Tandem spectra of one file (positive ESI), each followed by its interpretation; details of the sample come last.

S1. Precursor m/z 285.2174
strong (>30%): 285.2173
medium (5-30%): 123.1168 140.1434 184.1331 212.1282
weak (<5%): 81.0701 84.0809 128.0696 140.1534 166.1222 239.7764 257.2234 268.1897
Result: Best ion formula, uncertain: C15H29N2O3+. (p = 0.81). Retention 38 s.
Peak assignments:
  285.2173: precursor
  268.1897: C15H26NO3+ (loss of NH3)
  257.2234: C14H29N2O2+ (loss of CO)
  212.1282: C11H18NO3+ (loss of C4H11N)
  184.1331: C10H18NO2+
  166.1222: C10H16NO+
  140.1434: C9H18N+
  123.1168: C9H15+
  84.0809: C5H10N+
  81.0701: C6H9+

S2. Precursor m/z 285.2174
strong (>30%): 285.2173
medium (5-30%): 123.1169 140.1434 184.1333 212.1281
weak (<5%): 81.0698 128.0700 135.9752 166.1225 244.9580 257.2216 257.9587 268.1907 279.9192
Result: Best ion formula, uncertain: C15H29N2O3+. (p = 0.81). Retention 48 s.
Peak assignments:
  285.2173: precursor
  268.1907: C15H26NO3+ (loss of NH3)
  257.2216: C14H29N2O2+ (loss of CO)
  212.1281: C11H18NO3+ (loss of C4H11N)
  184.1333: C10H18NO2+
  166.1225: C10H16NO+
  140.1434: C9H18N+
  128.0700: C6H10NO2+
  123.1169: C9H15+
  81.0698: C6H9+

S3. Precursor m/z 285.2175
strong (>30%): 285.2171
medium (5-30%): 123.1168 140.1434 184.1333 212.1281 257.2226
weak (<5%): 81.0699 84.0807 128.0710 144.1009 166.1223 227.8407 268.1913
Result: Best ion formula, uncertain: C15H29N2O3+. (p = 0.81). Retention 53 s.
Peak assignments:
  285.2171: precursor
  268.1913: C15H26NO3+ (loss of NH3)
  257.2226: C14H29N2O2+ (loss of CO)
  212.1281: C11H18NO3+ (loss of C4H11N)
  184.1333: C10H18NO2+
  166.1223: C10H16NO+
  144.1009: C7H14NO2+
  140.1434: C9H18N+
  128.0710: C6H10NO2+
  123.1168: C9H15+
  84.0807: C5H10N+
  81.0699: C6H9+

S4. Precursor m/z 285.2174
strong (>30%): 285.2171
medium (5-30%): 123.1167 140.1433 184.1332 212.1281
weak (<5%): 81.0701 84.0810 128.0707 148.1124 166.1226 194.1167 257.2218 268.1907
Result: Best ion formula, uncertain: C15H29N2O3+. (p = 0.81). Retention 58 s.
Peak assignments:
  285.2171: precursor
  268.1907: C15H26NO3+ (loss of NH3)
  257.2218: C14H29N2O2+ (loss of CO)
  212.1281: C11H18NO3+ (loss of C4H11N)
  184.1332: C10H18NO2+
  166.1226: C10H16NO+
  148.1124: C10H14N+
  140.1433: C9H18N+
  128.0707: C6H10NO2+
  123.1167: C9H15+
  84.0810: C5H10N+
  81.0701: C6H9+

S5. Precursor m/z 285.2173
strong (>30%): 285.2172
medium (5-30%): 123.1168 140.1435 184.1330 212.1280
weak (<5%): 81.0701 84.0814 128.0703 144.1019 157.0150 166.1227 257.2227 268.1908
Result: Best ion formula, uncertain: C15H29N2O3+. (p = 0.81). Retention 63 s.
Peak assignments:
  285.2172: precursor
  268.1908: C15H26NO3+ (loss of NH3)
  257.2227: C14H29N2O2+ (loss of CO)
  212.1280: C11H18NO3+ (loss of C4H11N)
  184.1330: C10H18NO2+
  166.1227: C10H16NO+
  144.1019: C7H14NO2+
  140.1435: C9H18N+
  128.0703: C6H10NO2+
  123.1168: C9H15+
  84.0814: C5H10N+
  81.0701: C6H9+

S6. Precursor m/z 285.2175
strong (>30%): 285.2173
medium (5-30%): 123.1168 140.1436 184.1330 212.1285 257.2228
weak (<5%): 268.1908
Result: Best ion formula, uncertain: C15H29N2O3+. (p = 0.81). Retention 68 s.
Peak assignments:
  285.2173: precursor
  268.1908: C15H26NO3+ (loss of NH3)
  257.2228: C14H29N2O2+ (loss of CO)
  212.1285: C11H18NO3+ (loss of C4H11N)
  184.1330: C10H18NO2+
  140.1436: C9H18N+
  123.1168: C9H15+

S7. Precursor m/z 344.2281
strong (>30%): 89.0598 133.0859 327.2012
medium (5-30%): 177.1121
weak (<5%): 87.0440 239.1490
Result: heptaethylene glycol, OCCOCCOCCOCCOCCOCCOCCO; C14H30O8, [M+NH4]+. No standard was run. Class: Organooxygen compounds. (p = 0.96). Retention 127 s.
Peak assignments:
  327.2012: C14H31O8+ (loss of NH3)
  239.1490: C10H23O6+
  177.1121: C8H17O4+
  133.0859: C6H13O3+
  89.0598: C4H9O2+
  87.0440: C4H7O2+
Structure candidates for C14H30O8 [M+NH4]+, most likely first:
  heptaethylene glycol, OCCOCCOCCOCCOCCOCCOCCO, p=96%
  not listed, p=4%

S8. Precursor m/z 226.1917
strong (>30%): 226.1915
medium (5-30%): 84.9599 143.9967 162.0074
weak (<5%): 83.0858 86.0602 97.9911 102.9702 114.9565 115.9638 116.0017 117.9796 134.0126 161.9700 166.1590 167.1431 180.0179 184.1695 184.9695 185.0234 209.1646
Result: Unassigned. Retention 183 s.

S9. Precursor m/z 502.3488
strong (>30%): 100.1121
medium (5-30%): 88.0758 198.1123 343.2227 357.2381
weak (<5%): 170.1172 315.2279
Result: C25H48N3O7+; most likely C25H47N3O7 as [M+H]+. No structure assigned. (p = 0.91). Retention 213 s.
Peak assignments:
  357.2381: C18H33N2O5+
  343.2227: C17H31N2O5+
  198.1123: C10H16NO3+
  170.1172: C9H16NO2+
  100.1121: C6H14N+
  88.0758: C4H10NO+

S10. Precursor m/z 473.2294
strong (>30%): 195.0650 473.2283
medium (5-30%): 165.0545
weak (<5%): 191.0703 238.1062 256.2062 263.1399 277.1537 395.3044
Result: The ion is C25H33N2O7+. (p = 0.95). Retention 219 s.
Peak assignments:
  473.2283: precursor
  277.1537: C15H21N2O3+
  263.1399: C14H19N2O3+
  256.2062: C18H26N+
  195.0650: C10H11O4+
  165.0545: C9H9O3+

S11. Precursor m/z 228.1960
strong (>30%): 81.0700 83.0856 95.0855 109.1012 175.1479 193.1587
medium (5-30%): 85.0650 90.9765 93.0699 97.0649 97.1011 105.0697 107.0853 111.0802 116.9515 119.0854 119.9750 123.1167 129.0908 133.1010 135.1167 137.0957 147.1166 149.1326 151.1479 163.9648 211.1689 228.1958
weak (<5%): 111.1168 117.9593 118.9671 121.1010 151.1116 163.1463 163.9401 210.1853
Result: The ion is C13H26NO2+. Class: Fatty Acyls. (p = 1.00). Retention 229 s.
Peak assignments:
  228.1958: precursor
  211.1689: C13H23O2+ (loss of NH3)
  210.1853: C13H24NO+ (loss of H2O)
  193.1587: C13H21O+ (loss of H2O + NH3)
  175.1479: C13H19+ (loss of 2 H2O + NH3)
  151.1479: C11H19+ (loss of C2H7NO2)
  151.1116: C10H15O+ (loss of C3H11NO)
  149.1326: C11H17+ (loss of C2H9NO2)
  147.1166: C11H15+ (loss of C2H11NO2)
  135.1167: C10H15+ (loss of C3H11NO2)
  133.1010: C10H13+ (loss of C3H13NO2)
  129.0908: C7H13O2+ (loss of C6H13N)
  123.1167: C9H15+
  121.1010: C9H13+
  119.0854: C9H11+
  111.1168: C8H15+
  111.0802: C7H11O+
  109.1012: C8H13+
  107.0853: C8H11+
  105.0697: C8H9+
  97.1011: C7H13+
  97.0649: C6H9O+
  95.0855: C7H11+
  93.0699: C7H9+
  85.0650: C5H9O+
  83.0856: C6H11+
  81.0700: C6H9+

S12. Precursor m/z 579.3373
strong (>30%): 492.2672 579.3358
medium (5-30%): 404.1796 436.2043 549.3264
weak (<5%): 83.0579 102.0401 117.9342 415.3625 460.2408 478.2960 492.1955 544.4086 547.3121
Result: Not annotated. Retention 242 s.

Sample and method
Organism: Tunicata
Mass spectrometer: Q Exactive
Preparation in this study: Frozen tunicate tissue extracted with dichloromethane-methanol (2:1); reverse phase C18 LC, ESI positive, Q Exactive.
Run details: material: tunicate tissue; method: C18 reverse phase, ESI positive, Q Exactive; extract: dichloromethane-methanol (2:1)
Dataset: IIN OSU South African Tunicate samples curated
